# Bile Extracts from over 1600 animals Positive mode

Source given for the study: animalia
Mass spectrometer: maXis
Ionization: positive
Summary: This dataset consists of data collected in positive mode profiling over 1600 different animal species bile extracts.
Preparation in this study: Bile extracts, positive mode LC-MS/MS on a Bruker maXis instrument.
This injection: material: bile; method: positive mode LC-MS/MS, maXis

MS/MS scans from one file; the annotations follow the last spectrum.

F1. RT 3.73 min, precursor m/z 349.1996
<peak mz="159.079" i="43"/>
<peak mz="175.110" i="19"/> [C12H15O+]
<peak mz="185.094" i="47"/> [C13H13O+]
<peak mz="199.111" i="63"/> [C14H15O+]
<peak mz="203.103" i="19"/>
<peak mz="205.085" i="51"/> [C12H13O3+]
<peak mz="211.115" i="23"/>
<peak mz="231.102" i="27"/> [C14H15O3+]
<peak mz="257.117" i="20"/>
<peak mz="267.172" i="100"/> [C19H23O+ loss of CH6O4]
<peak mz="268.178" i="21"/>
<peak mz="295.170" i="17"/> [C20H23O2+ loss of 3 H2O]
<peak mz="313.181" i="25"/> [C20H25O3+ loss of 2 H2O]
<peak mz="331.191" i="65"/> [C20H27O4+ loss of H2O]
F2. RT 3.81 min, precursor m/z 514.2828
<peak mz="126.021" i="100"/> [C2H8NO3S+]
<peak mz="159.116" i="12"/> [C12H15+]
<peak mz="199.146" i="11"/> [C15H19+]
<peak mz="208.063" i="32"/> [C7H14NO4S+]
<peak mz="211.149" i="11"/> [C16H19+]
<peak mz="213.164" i="11"/> [C16H21+]
<peak mz="319.240" i="10"/> [C24H31+]
<peak mz="335.237" i="33"/>
<peak mz="336.240" i="10"/>
<peak mz="337.252" i="20"/> [C24H33O+]
<peak mz="353.244" i="23"/> [C24H33O2+]
<peak mz="371.256" i="10"/> [C24H35O3+]
<peak mz="460.254" i="10"/>
<peak mz="462.264" i="20"/>
F3. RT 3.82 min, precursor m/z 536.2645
<peak mz="126.021" i="8"/> [C2H8NO3S+]
<peak mz="148.003" i="100"/>
<peak mz="208.066" i="4"/>
<peak mz="337.257" i="6"/>
<peak mz="413.268" i="5"/>
<peak mz="462.267" i="6"/>
<peak mz="484.253" i="10"/>
<peak mz="500.248" i="5"/>
<peak mz="502.260" i="14"/>
<peak mz="518.238" i="10"/>
<peak mz="519.236" i="5"/> [C26H40NaO7S+ loss of NH3]
<peak mz="520.268" i="8"/>
<peak mz="534.234" i="5"/>
F4. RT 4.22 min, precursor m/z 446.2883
<peak mz="158.079" i="18"/> [C7H12NO3+]
<peak mz="199.149" i="9"/> [C15H19+]
<peak mz="209.133" i="16"/> [C16H17+]
<peak mz="211.147" i="19"/> [C16H19+]
<peak mz="227.142" i="20"/> [C16H19O+]
<peak mz="253.159" i="28"/> [C18H21O+]
<peak mz="261.161" i="11"/>
<peak mz="279.175" i="8"/>
<peak mz="293.186" i="9"/>
<peak mz="317.225" i="19"/> [C24H29+]
<peak mz="335.235" i="100"/> [C24H31O+]
<peak mz="336.238" i="20"/>
<peak mz="353.248" i="22"/> [C24H33O2+ loss of C2H7NO3]
<peak mz="410.272" i="10"/> [C26H36NO3+ loss of 2 H2O]
F5. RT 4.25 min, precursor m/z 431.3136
<peak mz="145.100" i="44"/> [C11H13+]
<peak mz="147.118" i="36"/>
<peak mz="157.099" i="26"/>
<peak mz="159.116" i="39"/> [C12H15+]
<peak mz="161.134" i="35"/>
<peak mz="173.132" i="36"/> [C13H17+]
<peak mz="187.145" i="28"/>
<peak mz="199.145" i="44"/>
<peak mz="213.164" i="62"/> [C16H21+]
<peak mz="241.192" i="29"/> [C18H25+]
<peak mz="253.195" i="35"/> [C19H25+]
<peak mz="254.198" i="26"/>
<peak mz="255.210" i="100"/> [C19H27+]
<peak mz="413.304" i="69"/> [C27H41O3+ loss of H2O]

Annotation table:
F1 (349.1996): Ion C20H29O5+, likely [M+H]+ of C20H28O5; structure open.
F2 (514.2828): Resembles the [M+H-H2O]+ spectrum of taurohyocholic acid (CC(CCC(=O)NCCS(=O)(=O)O)C1CCC2C3C(O)C(O)C4CC(O)CCC4(C)C3CCC12C, m/z 498.2884); the precursor differs by +O. That gives C26H44NO7S+. Probably an extra oxygen (hydroxylated or oxidized form); the site is not known. The scaffold is a hypothesis.
F3 (536.2645): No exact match. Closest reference: taurohyocholic acid, CC(CCC(=O)NCCS(=O)(=O)O)C1CCC2C3C(O)C(O)C4CC(O)CCC4(C)C3CCC12C ([M+Na]+ 538.2809), shifted by -2.0157 (-H2). So [M+Na]+ of C26H43NO7S. The formula is firmer than the structure.
F4 (446.2883): Level 3: related to the [M+H-H2O]+ ion of glycohyocholic acid, CC(CCC(=O)NCC(=O)O)C1CCC2C3C(O)C(O)C4CC(O)CCC4(C)C3CCC12C, with -H2 (-2.0157 Da). That gives C26H40NO5+. The scaffold is a hypothesis.
F5 (431.3136): The ion is C27H43O4+. Likely class: Steroids and steroid derivatives. (p = 0.99)
